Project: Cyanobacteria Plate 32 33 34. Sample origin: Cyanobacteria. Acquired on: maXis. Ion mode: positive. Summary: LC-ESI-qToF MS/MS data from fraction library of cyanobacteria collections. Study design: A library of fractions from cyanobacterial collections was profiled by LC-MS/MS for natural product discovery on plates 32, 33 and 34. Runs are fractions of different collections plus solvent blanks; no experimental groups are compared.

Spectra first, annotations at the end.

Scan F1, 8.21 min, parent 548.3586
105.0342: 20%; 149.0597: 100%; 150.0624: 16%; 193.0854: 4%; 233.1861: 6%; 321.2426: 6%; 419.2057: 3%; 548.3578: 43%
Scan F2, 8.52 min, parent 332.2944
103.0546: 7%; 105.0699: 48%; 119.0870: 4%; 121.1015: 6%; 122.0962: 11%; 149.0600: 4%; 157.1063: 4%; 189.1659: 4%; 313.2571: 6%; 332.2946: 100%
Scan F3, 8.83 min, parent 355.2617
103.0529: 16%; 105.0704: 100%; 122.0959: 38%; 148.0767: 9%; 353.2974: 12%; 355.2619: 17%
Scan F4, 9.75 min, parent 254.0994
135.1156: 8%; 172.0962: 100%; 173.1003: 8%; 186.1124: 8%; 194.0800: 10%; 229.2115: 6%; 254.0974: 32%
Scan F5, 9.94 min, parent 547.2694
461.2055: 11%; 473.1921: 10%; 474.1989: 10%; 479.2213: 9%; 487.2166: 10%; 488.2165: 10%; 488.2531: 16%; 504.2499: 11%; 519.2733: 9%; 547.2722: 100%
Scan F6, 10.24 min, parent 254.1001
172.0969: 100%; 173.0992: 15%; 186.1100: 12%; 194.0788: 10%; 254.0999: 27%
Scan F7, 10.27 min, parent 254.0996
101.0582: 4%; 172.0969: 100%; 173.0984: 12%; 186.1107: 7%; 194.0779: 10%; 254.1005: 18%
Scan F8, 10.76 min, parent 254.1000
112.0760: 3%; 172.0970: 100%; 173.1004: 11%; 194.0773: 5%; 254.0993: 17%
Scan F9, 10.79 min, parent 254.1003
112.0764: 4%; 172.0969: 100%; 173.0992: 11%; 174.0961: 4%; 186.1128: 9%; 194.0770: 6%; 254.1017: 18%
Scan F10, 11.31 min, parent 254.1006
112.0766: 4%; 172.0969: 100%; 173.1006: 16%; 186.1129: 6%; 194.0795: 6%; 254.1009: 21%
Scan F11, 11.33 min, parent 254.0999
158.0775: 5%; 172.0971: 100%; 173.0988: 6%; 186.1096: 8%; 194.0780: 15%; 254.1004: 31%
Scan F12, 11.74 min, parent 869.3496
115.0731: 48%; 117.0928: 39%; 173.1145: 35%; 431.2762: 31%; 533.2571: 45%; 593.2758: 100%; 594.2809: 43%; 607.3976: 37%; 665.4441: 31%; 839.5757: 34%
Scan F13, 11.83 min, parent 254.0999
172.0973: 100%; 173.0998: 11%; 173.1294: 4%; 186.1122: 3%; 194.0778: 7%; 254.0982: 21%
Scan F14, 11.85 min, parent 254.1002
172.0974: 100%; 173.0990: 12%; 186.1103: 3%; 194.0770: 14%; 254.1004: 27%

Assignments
F1 (548.3586): C31H50NO7+; most likely C31H46O7 as [M+NH4]+. No structure assigned. Class: Benzene and substituted derivatives.
Peak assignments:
  105.0342: C7H5O+
  149.0597: C9H9O2+
  321.2426: C20H33O3+
  548.3578: precursor
Possible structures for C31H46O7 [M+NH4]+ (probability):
  CC(C)(C)CC(C)(C)c1ccc(OCCOCCOCCOCCOCCOC(=O)c2ccccc2)cc1 (in silico), p=16%
  CCCCCCCCc1ccc(OCCOCCOCCOCCOCCOC(=O)c2ccccc2)cc1, p=14%
  not listed, p=70%
F2 (332.2944): C22H38NO+; most likely C22H37NO as [M+H]+. No structure assigned. Class: Fatty Acyls.
Peak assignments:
  103.0546: C8H7+
  105.0699: C8H9+
  121.1015: C9H13+
  122.0962: C8H12N+
  332.2946: precursor
F3 (355.2617): Composition C22H36NaO2+; not identified further. Another ion of the same compound would help confirm this.
Peak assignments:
  105.0704: C8H9+
  355.2619: precursor
F4 (254.0994): C10H17NNaO5+; most likely C10H17NO5 as [M+Na]+. No structure assigned. Class: Carboxylic acids and derivatives.
Peak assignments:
  172.0962: C8H14NO3+ loss of C2H3NaO2
  186.1124: C9H16NO3+ loss of CHNaO2
  254.0974: precursor
Possible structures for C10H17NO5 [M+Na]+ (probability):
  2-[acetyl(2-acetyloxyethyl)amino]ethyl acetate, CC(=O)OCCN(CCOC(C)=O)C(C)=O, p=42%
  (2-acetamido-3-acetyloxybutyl) acetate, CC(=O)NC(COC(C)=O)C(C)OC(C)=O, p=4%
  CC(=O)OCC(COC(C)=O)N(C)C(C)=O (in silico), p=3%
  not listed, p=51%
F5 (547.2694): Not annotated.
F6 (254.1001): C10H17NNaO5+; most likely C10H17NO5 as [M+Na]+. No structure assigned. Class: Carboxylic acids and derivatives.
Peak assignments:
  172.0969: C8H14NO3+ loss of C2H3NaO2
  194.0788: C8H13NNaO3+ loss of C2H4O2
  254.0999: precursor
Possible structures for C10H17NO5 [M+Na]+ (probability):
  2-[acetyl(2-acetyloxyethyl)amino]ethyl acetate, CC(=O)OCCN(CCOC(C)=O)C(C)=O, p=42%
  (2-acetamido-3-acetyloxybutyl) acetate, CC(=O)NC(COC(C)=O)C(C)OC(C)=O, p=4%
  CC(=O)OCC(COC(C)=O)N(C)C(C)=O (in silico), p=3%
  not listed, p=51%
F7 (254.0996): C10H17NNaO5+; most likely C10H17NO5 as [M+Na]+. No structure assigned. Class: Carboxylic acids and derivatives.
Peak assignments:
  172.0969: C8H14NO3+ loss of C2H3NaO2
  194.0779: C8H13NNaO3+ loss of C2H4O2
  254.1005: precursor
Possible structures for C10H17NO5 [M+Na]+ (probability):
  2-[acetyl(2-acetyloxyethyl)amino]ethyl acetate, CC(=O)OCCN(CCOC(C)=O)C(C)=O, p=42%
  (2-acetamido-3-acetyloxybutyl) acetate, CC(=O)NC(COC(C)=O)C(C)OC(C)=O, p=4%
  CC(=O)OCC(COC(C)=O)N(C)C(C)=O (in silico), p=3%
  not listed, p=51%
F8 (254.1000): C10H17NNaO5+; most likely C10H17NO5 as [M+Na]+. No structure assigned. Class: Carboxylic acids and derivatives.
Peak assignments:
  172.0970: C8H14NO3+ loss of C2H3NaO2
  254.0993: precursor
Possible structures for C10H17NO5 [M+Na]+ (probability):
  2-[acetyl(2-acetyloxyethyl)amino]ethyl acetate, CC(=O)OCCN(CCOC(C)=O)C(C)=O, p=42%
  (2-acetamido-3-acetyloxybutyl) acetate, CC(=O)NC(COC(C)=O)C(C)OC(C)=O, p=4%
  CC(=O)OCC(COC(C)=O)N(C)C(C)=O (in silico), p=3%
  not listed, p=51%
F9 (254.1003): C10H17NNaO5+; most likely C10H17NO5 as [M+Na]+. No structure assigned.
Peak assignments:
  172.0969: C8H14NO3+ loss of C2H3NaO2
  186.1128: C9H16NO3+ loss of CHNaO2
  254.1017: precursor
Possible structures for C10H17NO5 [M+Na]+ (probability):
  2-[acetyl(2-acetyloxyethyl)amino]ethyl acetate, CC(=O)OCCN(CCOC(C)=O)C(C)=O, p=42%
  (2-acetamido-3-acetyloxybutyl) acetate, CC(=O)NC(COC(C)=O)C(C)OC(C)=O, p=4%
  CC(=O)OCC(COC(C)=O)N(C)C(C)=O (in silico), p=3%
  not listed, p=51%
F10 (254.1006): C10H17NNaO5+; most likely C10H17NO5 as [M+Na]+. No structure assigned. Class: Carboxylic acids and derivatives.
Peak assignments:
  172.0969: C8H14NO3+ loss of C2H3NaO2
  186.1129: C9H16NO3+ loss of CHNaO2
  194.0795: C8H13NNaO3+ loss of C2H4O2
  254.1009: precursor
Possible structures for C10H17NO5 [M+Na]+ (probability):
  2-[acetyl(2-acetyloxyethyl)amino]ethyl acetate, CC(=O)OCCN(CCOC(C)=O)C(C)=O, p=42%
  (2-acetamido-3-acetyloxybutyl) acetate, CC(=O)NC(COC(C)=O)C(C)OC(C)=O, p=4%
  CC(=O)OCC(COC(C)=O)N(C)C(C)=O (in silico), p=3%
  not listed, p=51%
F11 (254.0999): C10H17NNaO5+; most likely C10H17NO5 as [M+Na]+. No structure assigned. Class: Carboxylic acids and derivatives.
Peak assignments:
  172.0971: C8H14NO3+ loss of C2H3NaO2
  194.0780: C8H13NNaO3+ loss of C2H4O2
  254.1004: precursor
Possible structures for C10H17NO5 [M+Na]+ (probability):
  2-[acetyl(2-acetyloxyethyl)amino]ethyl acetate, CC(=O)OCCN(CCOC(C)=O)C(C)=O, p=42%
  (2-acetamido-3-acetyloxybutyl) acetate, CC(=O)NC(COC(C)=O)C(C)OC(C)=O, p=4%
  CC(=O)OCC(COC(C)=O)N(C)C(C)=O (in silico), p=3%
  not listed, p=51%
F12 (869.3496): No confident match or formula.
F13 (254.0999): C10H17NNaO5+; most likely C10H17NO5 as [M+Na]+. No structure assigned.
Peak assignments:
  172.0973: C8H14NO3+ loss of C2H3NaO2
  194.0778: C8H13NNaO3+ loss of C2H4O2
  254.0982: precursor
Possible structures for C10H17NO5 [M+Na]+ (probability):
  2-[acetyl(2-acetyloxyethyl)amino]ethyl acetate, CC(=O)OCCN(CCOC(C)=O)C(C)=O, p=42%
  (2-acetamido-3-acetyloxybutyl) acetate, CC(=O)NC(COC(C)=O)C(C)OC(C)=O, p=4%
  CC(=O)OCC(COC(C)=O)N(C)C(C)=O (in silico), p=3%
  not listed, p=51%
F14 (254.1002): C10H17NNaO5+; most likely C10H17NO5 as [M+Na]+. No structure assigned. Class: Carboxylic acids and derivatives.
Peak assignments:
  172.0974: C8H14NO3+ loss of C2H3NaO2
  254.1004: precursor
Possible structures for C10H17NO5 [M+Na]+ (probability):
  2-[acetyl(2-acetyloxyethyl)amino]ethyl acetate, CC(=O)OCCN(CCOC(C)=O)C(C)=O, p=42%
  (2-acetamido-3-acetyloxybutyl) acetate, CC(=O)NC(COC(C)=O)C(C)OC(C)=O, p=4%
  CC(=O)OCC(COC(C)=O)N(C)C(C)=O (in silico), p=3%
  not listed, p=51%
